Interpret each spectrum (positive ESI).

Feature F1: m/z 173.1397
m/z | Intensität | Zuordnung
114.091 | 100 | C6H12NO+ (loss of CH5N3)
173.140 | 89 | C7H17N4O+ (precursor)
156.113 | 65 | C7H14N3O+ (loss of NH3)
113.107 | 43 | C6H13N2+ (loss of CH4N2O)
86.097 | 36 | 
115.087 | 17 | C5H11N2O+ (loss of C2H6N2)
132.102 | 13 | 
131.118 | 7 | C6H15N2O+ (loss of CH2N2)
141.018 | 3 | 
85.029 | 2 | 
101.071 | 2 | 
131.053 | 2 | 
95.049 | 2 | 
86.060 | 1 | 
99.044 | 1 | 
127.059 | 1 | 
113.023 | 1 | 
113.060 | 1 | 
C7H16N4O, [M+H]+: Acetylagmatine or an isomer (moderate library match). CC(=O)NCCCCN=C(N)N. Eluted at 0.8 min.

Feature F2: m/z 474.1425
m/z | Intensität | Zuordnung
229.071 | 100 | C10H13O6+
421.098 | 66 | C16H21O13+ (loss of 2 H2O + NH3)
157.013 | 64 | C6H5O5+
159.065 | 56 | C7H11O4+
403.087 | 56 | C16H19O12+ (loss of H9NO3)
129.018 | 53 | C5H5O4+
169.050 | 53 | C8H9O4+
101.060 | 51 | C5H9O2+
97.028 | 39 | C5H5O2+
199.060 | 36 | C9H11O5+
132.102 | 36 | 
385.077 | 35 | C16H17O11+ (loss of H11NO4)
86.097 | 31 | 
175.024 | 29 | C6H7O6+
85.029 | 27 | C4H5O2+
331.029 | 25 | 
113.023 | 21 | C5H5O3+
247.082 | 21 | C10H15O7+
The ion is C16H28NO15+. (p = 0.94). Eluted at 0.8 min.

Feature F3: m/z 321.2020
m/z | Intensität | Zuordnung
225.160 | 100 | C12H21N2O2+ (loss of C2H8O4)
253.155 | 21 | C13H21N2O3+ (loss of CH8O3)
129.055 | 16 | C6H9O3+
86.097 | 14 | C5H12N+
271.165 | 12 | C13H23N2O4+ (loss of CH6O2)
111.044 | 12 | C6H7O2+
180.102 | 10 | 
194.118 | 10 | C11H16NO2+
239.139 | 9 | C12H19N2O3+ (loss of C2H10O3)
303.191 | 9 | C14H27N2O5+ (loss of H2O)
211.144 | 8 | C11H19N2O2+
183.149 | 8 | C10H19N2O+
128.107 | 8 | C7H14NO+
166.123 | 7 | C10H16NO+
289.175 | 7 | C13H25N2O5+ (loss of CH4O)
152.107 | 6 | C9H14NO+
157.013 | 5 | C6H5O5+
96.045 | 4 | C5H6NO+
Ion C14H29N2O6+, likely [M+H]+ of C14H28N2O6; structure open. Class: Organooxygen compounds. (p = 0.93). Eluted at 0.8 min.

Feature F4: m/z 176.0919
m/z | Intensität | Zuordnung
116.071 | 100 | C5H10NO2+ (loss of C2H4O2)
84.045 | 83 | C4H6NO+ (loss of C3H8O3)
83.049 | 81 | C5H7O+ (loss of C2H7NO3)
102.055 | 76 | C4H8NO2+ (loss of C3H6O2)
158.081 | 71 | C7H12NO3+ (loss of H2O)
144.066 | 67 | C6H10NO3+ (loss of CH4O)
98.060 | 48 | C5H8NO+ (loss of C2H6O3)
134.081 | 39 | C5H12NO3+ (loss of C2H2O)
130.086 | 30 | C6H12NO2+ (loss of CH2O2)
86.060 | 18 | C4H8NO+ (loss of C3H6O3)
126.055 | 16 | C6H8NO2+ (loss of CH6O2)
88.039 | 16 | C3H6NO2+ (loss of C4H8O2)
176.092 | 13 | C7H14NO4+ (precursor)
159.065 | 13 | C7H11O4+ (loss of NH3)
140.071 | 6 | C7H10NO2+ (loss of 2 H2O)
141.054 | 6 | C7H9O3+ (loss of H2O + NH3)
112.076 | 5 | C6H10NO+ (loss of CH2O2 + H2O)
127.039 | 5 | C6H7O3+ (loss of CH7NO)
The ion is C7H14NO4+. (p = 1.00). Eluted at 0.9 min.

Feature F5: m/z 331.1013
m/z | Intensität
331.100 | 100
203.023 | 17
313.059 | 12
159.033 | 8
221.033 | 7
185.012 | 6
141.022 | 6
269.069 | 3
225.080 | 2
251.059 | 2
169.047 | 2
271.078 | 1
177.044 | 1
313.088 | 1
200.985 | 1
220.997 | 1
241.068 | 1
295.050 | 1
No confident match or formula. Eluted at 1.0 min.

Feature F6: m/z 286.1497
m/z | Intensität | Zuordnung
133.050 | 100 | C5H9O4+
179.055 | 43 | 
115.039 | 38 | C5H7O3+
251.113 | 31 | C10H19O7+ (loss of H2O + NH3)
85.029 | 13 | C4H5O2+
97.028 | 6 | C5H5O2+
125.023 | 6 | C6H5O3+
103.039 | 4 | 
87.044 | 3 | 
113.023 | 2 | 
111.044 | 2 | 
Ion C10H24NO8+, likely [M+NH4]+ of C10H20O8; structure open. (p = 0.97). Eluted at 1.0 min.

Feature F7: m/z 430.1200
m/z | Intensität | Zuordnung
171.029 | 100 | C7H7O5+
189.040 | 45 | C7H9O6+
359.061 | 37 | C14H15O11+ (loss of H9NO3)
143.034 | 35 | C6H7O4+
111.008 | 29 | C5H3O3+
99.008 | 26 | C4H3O3+
129.018 | 24 | C5H5O4+
377.071 | 21 | C14H17O12+ (loss of 2 H2O + NH3)
131.034 | 18 | C5H7O4+
157.013 | 17 | C6H5O5+
136.062 | 17 | 
115.039 | 13 | C5H7O3+
247.044 | 13 | C9H11O8+
85.028 | 13 | C4H5O2+
243.050 | 10 | 
341.050 | 9 | C14H13O10+ (loss of H11NO4)
139.003 | 9 | 
127.039 | 9 | C6H7O3+
Ion C14H24NO14+, likely [M+NH4]+ of C14H20O14; structure open. (p = 0.92). Eluted at 1.1 min.

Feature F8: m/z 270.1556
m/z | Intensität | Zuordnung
85.029 | 100 | C4H5O2+
145.050 | 54 | C6H9O4+
127.039 | 40 | C6H7O3+
97.028 | 24 | C5H5O2+
117.055 | 17 | C5H9O3+
163.060 | 17 | 
99.044 | 12 | C5H7O2+
109.028 | 11 | C6H5O2+
126.055 | 7 | 
167.070 | 6 | C9H11O3+
156.102 | 6 | C8H14NO2+
91.039 | 5 | C3H7O3+
253.128 | 5 | C10H21O7+ (loss of NH3)
81.034 | 4 | 
136.062 | 4 | 
108.044 | 4 | 
115.039 | 4 | 
234.113 | 3 | 
Ion C10H24NO7+, likely [M+NH4]+ of C10H20O7; structure open. Class: Organooxygen compounds. (p = 0.98). Eluted at 1.1 min.

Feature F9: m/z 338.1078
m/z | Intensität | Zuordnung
129.055 | 100 | C6H9O3+
111.044 | 46 | C6H7O2+
285.060 | 27 | C12H13O8+ (loss of 2 H2O + NH3)
303.071 | 23 | C12H15O9+ (loss of H2O + NH3)
157.013 | 19 | C6H5O5+
141.018 | 10 | C6H5O4+
183.065 | 9 | C9H11O4+
83.049 | 7 | C5H7O+
267.050 | 6 | C12H11O7+ (loss of H9NO3)
257.066 | 6 | C11H13O7+ (loss of CH7NO3)
85.029 | 6 | C4H5O2+
129.018 | 6 | C5H5O4+
239.055 | 6 | C11H11O6+ (loss of CH9NO4)
175.024 | 5 | C6H7O6+
127.039 | 5 | C6H7O3+
215.055 | 5 | C9H11O6+
199.060 | 4 | C9H11O5+
243.050 | 4 | C10H11O7+ (loss of C2H9NO3)
The ion is C12H20NO10+. (p = 1.00). Eluted at 1.2 min.

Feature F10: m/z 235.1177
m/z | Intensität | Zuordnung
117.055 | 100 | C5H9O3+
99.044 | 72 | C5H7O2+
235.120 | 19 | C10H19O6+ (precursor)
139.039 | 9 | C7H7O3+ (loss of C3H12O3)
127.039 | 9 | C6H7O3+
111.044 | 6 | C6H7O2+
81.034 | 6 | C5H5O+
97.029 | 5 | C5H5O2+
157.050 | 5 | C7H9O4+ (loss of C3H10O2)
163.060 | 5 | C6H11O5+ (loss of C4H8O)
110.071 | 5 | 
217.072 | 4 | 
83.049 | 4 | 
115.039 | 3 | 
85.028 | 3 | 
87.044 | 3 | 
Tentative composition C10H19O6+. (p = 0.81). Eluted at 1.2 min.

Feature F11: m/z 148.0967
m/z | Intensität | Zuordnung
85.065 | 100 | C5H9O+ (loss of CH5NO2)
113.060 | 60 | C6H9O2+ (loss of H2O + NH3)
131.070 | 21 | C6H11O3+ (loss of NH3)
102.055 | 2 | 
84.044 | 1 | 
95.049 | 1 | 
88.039 | 1 | 
The ion is C6H14NO3+. (p = 1.00). Eluted at 1.3 min.

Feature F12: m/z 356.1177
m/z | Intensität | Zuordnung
129.055 | 100 | C6H9O3+
111.044 | 26 | C6H7O2+
285.060 | 21 | C12H13O8+ (loss of H9NO3)
303.071 | 21 | C12H15O9+ (loss of 2 H2O + NH3)
159.065 | 14 | C7H11O4+
127.039 | 14 | C6H7O3+
157.013 | 12 | C6H5O5+
141.054 | 11 | C7H9O3+
99.044 | 9 | C5H7O2+
145.050 | 6 | C6H9O4+
97.029 | 6 | C5H5O2+
83.049 | 5 | C5H7O+
289.091 | 5 | 
243.050 | 5 | C10H11O7+
183.065 | 5 | C9H11O4+
257.065 | 5 | C11H13O7+ (loss of CH9NO4)
109.029 | 5 | C6H5O2+
85.028 | 5 | C4H5O2+
Ion C12H22NO11+, likely [M+NH4]+ of C12H18O11; structure open. (p = 0.99). Eluted at 1.3 min.

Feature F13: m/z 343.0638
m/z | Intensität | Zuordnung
343.063 | 100 | C12H16NaO10+ (precursor)
325.053 | 91 | C12H14NaO9+ (loss of H2O)
235.058 | 63 | C10H12NaO5+
151.037 | 44 | C6H8NaO3+
281.063 | 32 | C11H14NaO7+ (loss of CH2O3)
221.042 | 25 | C9H10NaO5+
223.059 | 20 | C9H12NaO5+
275.111 | 16 | 
325.089 | 7 | 
118.086 | 5 | 
215.020 | 4 | C8H7O7+
293.148 | 4 | 
231.018 | 3 | 
129.055 | 3 | 
145.049 | 3 | 
263.052 | 3 | 
325.024 | 3 | 
297.056 | 3 | 
The ion is C12H16NaO10+. (p = 0.99). Eluted at 1.3 min.

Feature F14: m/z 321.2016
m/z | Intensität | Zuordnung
225.160 | 100 | C12H21N2O2+ (loss of C2H8O4)
129.055 | 29 | C6H9O3+
253.155 | 22 | C13H21N2O3+ (loss of CH8O3)
111.044 | 20 | C6H7O2+
271.165 | 11 | C13H23N2O4+ (loss of CH6O2)
289.175 | 9 | C13H25N2O5+ (loss of CH4O)
211.144 | 8 | C11H19N2O2+
180.102 | 8 | 
239.139 | 8 | C12H19N2O3+ (loss of C2H10O3)
303.191 | 8 | C14H27N2O5+ (loss of H2O)
183.149 | 8 | C10H19N2O+
86.097 | 7 | C5H12N+
166.123 | 7 | C10H16NO+
194.118 | 7 | C11H16NO2+
157.013 | 7 | C6H5O5+
128.107 | 7 | C7H14NO+
83.049 | 6 | C5H7O+
152.107 | 6 | C9H14NO+
Ion C14H29N2O6+, likely [M+H]+ of C14H28N2O6; structure open. (p = 0.92). Eluted at 1.4 min.

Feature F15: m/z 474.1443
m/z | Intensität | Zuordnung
421.098 | 100 | C16H21O13+ (loss of 2 H2O + NH3)
229.071 | 88 | C10H13O6+
403.086 | 74 | C16H19O12+ (loss of H9NO3)
157.013 | 64 | C6H5O5+
159.065 | 64 | C7H11O4+
101.060 | 62 | C5H9O2+
129.018 | 48 | C5H5O4+
385.076 | 44 | C16H17O11+ (loss of H11NO4)
169.049 | 43 | C8H9O4+
175.023 | 28 | C6H7O6+
247.081 | 28 | C10H15O7+
85.029 | 26 | C4H5O2+
101.023 | 26 | C4H5O3+
199.061 | 25 | C9H11O5+
120.081 | 23 | 
113.023 | 23 | C5H5O3+
111.008 | 22 | C5H3O3+
183.065 | 20 | C9H11O4+
The ion is C16H28NO15+. (p = 0.94). Eluted at 1.4 min.

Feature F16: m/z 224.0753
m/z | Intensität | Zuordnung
143.034 | 100 | C6H7O4+ (loss of CH7NO3)
171.029 | 97 | C7H7O5+ (loss of 2 H2O + NH3)
139.003 | 55 | 
157.013 | 42 | C6H5O5+ (loss of CH9NO2)
129.018 | 31 | C5H5O4+ (loss of C2H9NO3)
161.045 | 23 | C6H9O5+ (loss of CH5NO2)
189.039 | 16 | C7H9O6+ (loss of H2O + NH3)
127.039 | 15 | C6H7O3+ (loss of CH7NO4)
147.029 | 11 | C5H7O5+ (loss of C2H7NO2)
155.974 | 9 | 
200.972 | 8 | 
101.023 | 7 | C4H5O3+
177.956 | 6 | 
119.034 | 6 | C4H7O4+
207.050 | 6 | C7H11O7+ (loss of NH3)
153.018 | 5 | C7H5O4+ (loss of H9NO3)
111.008 | 4 | C5H3O3+
158.081 | 3 | 
Ion C7H14NO7+, likely [M+NH4]+ of C7H10O7; structure open. (p = 0.99). Eluted at 1.4 min.

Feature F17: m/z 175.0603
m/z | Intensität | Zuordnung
129.055 | 100 | C6H9O3+ (loss of CH2O2)
157.050 | 41 | C7H9O4+ (loss of H2O)
97.028 | 33 | C5H5O2+ (loss of C2H6O3)
115.039 | 27 | C5H7O3+ (loss of C2H4O2)
125.023 | 25 | C6H5O3+ (loss of CH6O2)
139.039 | 15 | C7H7O3+ (loss of 2 H2O)
87.044 | 12 | C4H7O2+ (loss of C3H4O3)
84.960 | 11 | 
129.110 | 10 | 
85.029 | 8 | C4H5O2+ (loss of C3H6O3)
129.018 | 7 | C5H5O4+ (loss of C2H6O)
111.044 | 7 | C6H7O2+ (loss of CH2O2 + H2O)
127.039 | 4 | 
88.022 | 4 | 
130.032 | 3 | 
95.013 | 2 | 
139.002 | 2 | 
147.033 | 2 | 
The ion is C7H11O5+. (p = 1.00). Eluted at 1.4 min.

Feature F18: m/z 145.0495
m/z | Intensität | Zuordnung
85.029 | 100 | C4H5O2+ (loss of C2H4O2)
127.039 | 50 | C6H7O3+ (loss of H2O)
99.044 | 26 | C5H7O2+ (loss of CH2O2)
145.050 | 23 | C6H9O4+ (precursor)
81.034 | 19 | C5H5O+ (loss of CH2O2 + H2O)
83.049 | 14 | C5H7O+ (loss of CH2O3)
97.028 | 11 | C5H5O2+ (loss of CH4O2)
109.029 | 6 | C6H5O2+ (loss of 2 H2O)
95.013 | 4 | 
99.063 | 3 | 
84.960 | 3 | 
113.023 | 3 | 
122.019 | 2 | 
101.023 | 2 | 
117.055 | 2 | 
121.966 | 2 | 
89.023 | 2 | 
103.039 | 1 | 
The ion is C6H9O4+. (p = 1.00). Eluted at 1.4 min.

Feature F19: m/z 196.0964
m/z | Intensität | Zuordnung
110.060 | 100 | C6H8NO+ (loss of C4H6O2)
196.097 | 86 | C10H14NO3+ (precursor)
87.044 | 61 | C4H7O2+
126.074 | 4 | 
125.071 | 2 | 
161.081 | 2 | 
178.086 | 2 | 
168.065 | 1 | 
172.952 | 1 | 
The ion is C10H14NO3+. (p = 1.00). Eluted at 1.5 min.

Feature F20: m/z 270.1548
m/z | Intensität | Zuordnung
85.029 | 100 | C4H5O2+
145.050 | 50 | C6H9O4+
127.039 | 44 | C6H7O3+
97.028 | 23 | C5H5O2+
109.028 | 12 | C6H5O2+
163.060 | 11 | 
99.044 | 6 | C5H7O2+
238.119 | 5 | 
253.128 | 4 | C10H21O7+ (loss of NH3)
91.039 | 4 | 
117.054 | 3 | 
81.034 | 3 | 
115.039 | 2 | 
87.044 | 2 | 
217.108 | 1 | 
152.082 | 1 | 
Ion C10H24NO7+, likely [M+NH4]+ of C10H20O7; structure open. (p = 0.99). Eluted at 1.5 min.

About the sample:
Organism: Serratia plymuthica
MS platform: Q-Exactive
Preparation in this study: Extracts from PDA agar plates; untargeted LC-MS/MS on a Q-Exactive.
Medium: PDA agar
Treatment: monoculture
Title: Fusarium - Serratia Interaction
Repository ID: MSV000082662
